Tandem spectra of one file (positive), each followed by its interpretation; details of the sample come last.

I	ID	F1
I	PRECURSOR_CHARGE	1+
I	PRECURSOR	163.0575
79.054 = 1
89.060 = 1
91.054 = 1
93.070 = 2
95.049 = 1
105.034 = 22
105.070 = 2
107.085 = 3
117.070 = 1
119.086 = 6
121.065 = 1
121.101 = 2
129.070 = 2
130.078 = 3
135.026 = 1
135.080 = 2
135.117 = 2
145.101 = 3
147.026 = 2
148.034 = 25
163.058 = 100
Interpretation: The ion is C10H11S+. May be an in-source fragment. tR 481 s.
Peak formulas, by exact mass: 163.058: C10H11S+ (precursor) | 148.034: C9H8S+• | 147.026: C9H7S+ (loss of CH4) | 130.078: C10H10+• | 129.070: C10H9+ (loss of H2S) | 119.086: C9H11+ (loss of CS) | 105.070: C8H9+ (loss of C2H2S) | 93.070: C7H9+ (loss of C3H2S) | 91.054: C7H7+ (loss of C3H4S)

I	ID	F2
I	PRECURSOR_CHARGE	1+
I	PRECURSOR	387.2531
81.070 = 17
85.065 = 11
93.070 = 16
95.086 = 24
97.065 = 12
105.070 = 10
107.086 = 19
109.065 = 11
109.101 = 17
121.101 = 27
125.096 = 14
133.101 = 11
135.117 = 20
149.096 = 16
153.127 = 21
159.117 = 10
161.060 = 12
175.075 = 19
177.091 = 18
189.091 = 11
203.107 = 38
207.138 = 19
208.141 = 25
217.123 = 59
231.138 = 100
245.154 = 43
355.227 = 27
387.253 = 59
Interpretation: The ion is C24H35O4+. tR 641 s.
Peak formulas, by exact mass: 387.253: C24H35O4+ (precursor) | 355.227: C23H31O3+ (loss of CH4O) | 245.154: C16H21O2+ | 231.138: C15H19O2+ | 217.123: C14H17O2+ | 207.138: C13H19O2+ | 203.107: C13H15O2+ | 189.091: C12H13O2+ | 177.091: C11H13O2+ | 175.075: C11H11O2+ | 161.060: C10H9O2+ | 159.117: C12H15+ | 153.127: C10H17O+ | 149.096: C10H13O+ | 135.117: C10H15+ | 125.096: C8H13O+ | 109.101: C8H13+ | 109.065: C7H9O+ | 107.086: C8H11+ | 105.070: C8H9+ | 97.065: C6H9O+ | 95.086: C7H11+ | 93.070: C7H9+ | 85.065: C5H9O+ | 81.070: C6H9+

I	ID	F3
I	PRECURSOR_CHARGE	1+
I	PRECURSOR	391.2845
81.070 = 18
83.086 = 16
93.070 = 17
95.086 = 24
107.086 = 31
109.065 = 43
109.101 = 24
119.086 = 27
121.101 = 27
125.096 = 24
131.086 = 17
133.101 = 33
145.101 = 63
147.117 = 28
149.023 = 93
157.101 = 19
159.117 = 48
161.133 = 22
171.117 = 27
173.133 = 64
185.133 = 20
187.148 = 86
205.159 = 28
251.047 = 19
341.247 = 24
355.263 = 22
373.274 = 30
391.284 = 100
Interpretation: The ion is C24H39O4+. tR 671 s.
Peak formulas, by exact mass: 391.284: C24H39O4+ (precursor) | 373.274: C24H37O3+ (loss of H2O) | 355.263: C24H35O2+ (loss of 2 H2O) | 341.247: C23H33O2+ (loss of CH6O2) | 205.159: C14H21O+ | 187.148: C14H19+ | 185.133: C14H17+ | 173.133: C13H17+ | 171.117: C13H15+ | 161.133: C12H17+ | 159.117: C12H15+ | 157.101: C12H13+ | 149.023: C8H5O3+ | 147.117: C11H15+ | 145.101: C11H13+ | 131.086: C10H11+ | 125.096: C8H13O+ | 119.086: C9H11+ | 109.101: C8H13+ | 109.065: C7H9O+ | 107.086: C8H11+ | 95.086: C7H11+ | 93.070: C7H9+ | 83.086: C6H11+ | 81.070: C6H9+

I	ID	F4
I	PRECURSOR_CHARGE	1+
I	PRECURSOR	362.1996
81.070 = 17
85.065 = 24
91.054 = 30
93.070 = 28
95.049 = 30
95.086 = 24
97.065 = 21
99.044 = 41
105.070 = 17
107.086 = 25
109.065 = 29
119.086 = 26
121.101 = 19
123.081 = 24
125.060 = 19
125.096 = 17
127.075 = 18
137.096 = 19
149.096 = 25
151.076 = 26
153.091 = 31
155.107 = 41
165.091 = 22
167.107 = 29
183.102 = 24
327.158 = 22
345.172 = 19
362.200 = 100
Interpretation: Tentative composition C17H32NO5S+. tR 388 s.
Peak formulas, by exact mass: 362.200: C17H32NO5S+ (precursor) | 183.102: C10H15O3+ | 167.107: C10H15O2+ | 165.091: C10H13O2+ | 155.107: C9H15O2+ | 153.091: C9H13O2+ | 151.076: C9H11O2+ | 149.096: C10H13O+ | 137.096: C9H13O+ | 127.075: C7H11O2+ | 125.096: C8H13O+ | 125.060: C7H9O2+ | 119.086: C9H11+ | 109.065: C7H9O+ | 107.086: C8H11+ | 105.070: C8H9+ | 99.044: C5H7O2+ | 97.065: C6H9O+ | 95.086: C7H11+ | 95.049: C6H7O+ | 93.070: C7H9+ | 91.054: C7H7+ | 85.065: C5H9O+ | 81.070: C6H9+

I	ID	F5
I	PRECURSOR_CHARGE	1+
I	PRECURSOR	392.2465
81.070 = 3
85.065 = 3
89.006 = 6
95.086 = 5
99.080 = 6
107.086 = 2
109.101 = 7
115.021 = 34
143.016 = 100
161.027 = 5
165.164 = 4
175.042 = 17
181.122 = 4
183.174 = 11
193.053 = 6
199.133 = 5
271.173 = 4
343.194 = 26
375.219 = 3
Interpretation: The ion is C19H38NO5S+. tR 632 s.
Peak formulas, by exact mass: 343.194: C18H31O4S+ (loss of CH7NO) | 199.133: C11H19O3+ | 193.053: C7H13O4S+ | 183.174: C12H23O+ | 181.122: C11H17O2+ | 175.042: C7H11O3S+ | 161.027: C6H9O3S+ | 143.016: C6H7O2S+ | 115.021: C5H7OS+ | 109.101: C8H13+ | 99.080: C6H11O+ | 95.086: C7H11+ | 89.006: C3H5OS+

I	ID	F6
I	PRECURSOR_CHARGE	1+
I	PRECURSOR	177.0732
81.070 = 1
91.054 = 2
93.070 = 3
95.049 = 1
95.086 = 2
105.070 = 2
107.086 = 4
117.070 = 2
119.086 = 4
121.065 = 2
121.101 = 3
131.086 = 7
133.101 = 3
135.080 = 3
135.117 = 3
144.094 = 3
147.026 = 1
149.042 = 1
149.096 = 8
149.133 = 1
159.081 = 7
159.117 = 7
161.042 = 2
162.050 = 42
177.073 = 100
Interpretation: The ion is C11H13S+. May be an in-source fragment. tR 481 s.
Peak formulas, by exact mass: 177.073: C11H13S+ (precursor) | 162.050: C10H10S+• | 161.042: C10H9S+ (loss of CH4) | 131.086: C10H11+ (loss of CH2S) | 119.086: C9H11+ (loss of C2H2S) | 117.070: C9H9+ (loss of C2H4S) | 107.086: C8H11+ (loss of C3H2S) | 105.070: C8H9+ (loss of C3H4S) | 95.086: C7H11+ (loss of C4H2S) | 93.070: C7H9+ (loss of C4H4S) | 91.054: C7H7+ (loss of C4H6S)

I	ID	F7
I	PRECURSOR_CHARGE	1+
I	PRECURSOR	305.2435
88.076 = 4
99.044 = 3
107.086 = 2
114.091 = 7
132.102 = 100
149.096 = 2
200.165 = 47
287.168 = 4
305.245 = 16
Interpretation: Ion C15H33N2O4+, likely [M+H]+ of C15H32N2O4; structure open. Likely class: Carboxylic acids and derivatives. tR 353 s.
Peak formulas, by exact mass: 305.245: C15H33N2O4+ (precursor) | 200.165: C11H22NO2+ | 132.102: C6H14NO2+ | 114.091: C6H12NO+ | 88.076: C4H10NO+

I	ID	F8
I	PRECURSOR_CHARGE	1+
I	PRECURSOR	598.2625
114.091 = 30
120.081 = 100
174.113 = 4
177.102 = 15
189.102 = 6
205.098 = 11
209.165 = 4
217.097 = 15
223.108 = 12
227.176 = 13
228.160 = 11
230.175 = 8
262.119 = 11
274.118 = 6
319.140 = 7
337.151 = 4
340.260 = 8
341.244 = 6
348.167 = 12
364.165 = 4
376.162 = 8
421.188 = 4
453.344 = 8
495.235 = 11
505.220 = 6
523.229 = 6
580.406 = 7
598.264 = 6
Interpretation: Ion C28H36N7O8+, likely [M+H]+ of C28H35N7O8; structure open. Likely class: Polypeptides. tR 280 s.
Peak formulas, by exact mass: 598.264: C28H36N7O8+ (precursor) | 523.229: C26H31N6O6+ (loss of C2H5NO2) | 505.220: C26H29N6O5+ (loss of C2H7NO3) | 495.235: C25H31N6O5+ | 421.188: C23H25N4O4+ | 376.162: C17H22N5O5+ | 364.165: C21H22N3O3+ | 348.167: C16H22N5O4+ | 337.151: C15H21N4O5+ | 319.140: C15H19N4O4+ | 274.118: C14H16N3O3+ | 262.119: C13H16N3O3+ | 230.175: C12H24NO3+ | 228.160: C12H22NO3+ | 227.176: C12H23N2O2+ | 223.108: C11H15N2O3+ | 217.097: C12H13N2O2+ | 209.165: C12H21N2O+ | 205.098: C11H13N2O2+ | 189.102: C11H13N2O+ | 177.102: C10H13N2O+ | 174.113: C8H16NO3+ | 120.081: C8H10N+ | 114.091: C6H12NO+

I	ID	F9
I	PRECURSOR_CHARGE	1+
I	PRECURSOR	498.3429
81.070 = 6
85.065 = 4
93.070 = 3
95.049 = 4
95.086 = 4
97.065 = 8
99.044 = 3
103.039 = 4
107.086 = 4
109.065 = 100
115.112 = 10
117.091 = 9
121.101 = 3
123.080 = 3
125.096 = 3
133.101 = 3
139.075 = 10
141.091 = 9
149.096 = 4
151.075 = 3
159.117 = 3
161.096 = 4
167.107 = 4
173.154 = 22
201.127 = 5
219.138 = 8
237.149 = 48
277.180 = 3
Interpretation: The ion is C27H48NO7+. tR 623 s.
Peak formulas, by exact mass: 237.149: C14H21O3+ | 219.138: C14H19O2+ | 201.127: C14H17O+ | 173.154: C10H21O2+ | 167.107: C10H15O2+ | 141.091: C8H13O2+ | 139.075: C8H11O2+ | 117.091: C6H13O2+ | 115.112: C7H15O+ | 109.065: C7H9O+ | 107.086: C8H11+ | 97.065: C6H9O+ | 95.049: C6H7O+ | 85.065: C5H9O+ | 81.070: C6H9+

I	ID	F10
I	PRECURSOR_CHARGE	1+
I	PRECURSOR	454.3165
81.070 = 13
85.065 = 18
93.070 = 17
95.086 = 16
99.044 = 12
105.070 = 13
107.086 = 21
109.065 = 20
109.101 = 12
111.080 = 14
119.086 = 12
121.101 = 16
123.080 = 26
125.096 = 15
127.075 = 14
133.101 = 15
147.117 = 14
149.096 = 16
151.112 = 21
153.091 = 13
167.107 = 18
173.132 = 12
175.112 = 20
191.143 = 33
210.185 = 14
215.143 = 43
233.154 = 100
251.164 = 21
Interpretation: The ion is C25H44NO6+. tR 614 s.
Peak formulas, by exact mass: 251.164: C15H23O3+ | 233.154: C15H21O2+ | 215.143: C15H19O+ | 210.185: C13H24NO+ | 191.143: C13H19O+ | 175.112: C12H15O+ | 173.132: C13H17+ | 167.107: C10H15O2+ | 153.091: C9H13O2+ | 151.112: C10H15O+ | 149.096: C10H13O+ | 147.117: C11H15+ | 127.075: C7H11O2+ | 125.096: C8H13O+ | 119.086: C9H11+ | 111.080: C7H11O+ | 109.101: C8H13+ | 109.065: C7H9O+ | 107.086: C8H11+ | 105.070: C8H9+ | 99.044: C5H7O2+ | 95.086: C7H11+ | 93.070: C7H9+ | 85.065: C5H9O+ | 81.070: C6H9+

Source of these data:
Source given for the study: environmental samples
Acquired on: Q Exactive
Study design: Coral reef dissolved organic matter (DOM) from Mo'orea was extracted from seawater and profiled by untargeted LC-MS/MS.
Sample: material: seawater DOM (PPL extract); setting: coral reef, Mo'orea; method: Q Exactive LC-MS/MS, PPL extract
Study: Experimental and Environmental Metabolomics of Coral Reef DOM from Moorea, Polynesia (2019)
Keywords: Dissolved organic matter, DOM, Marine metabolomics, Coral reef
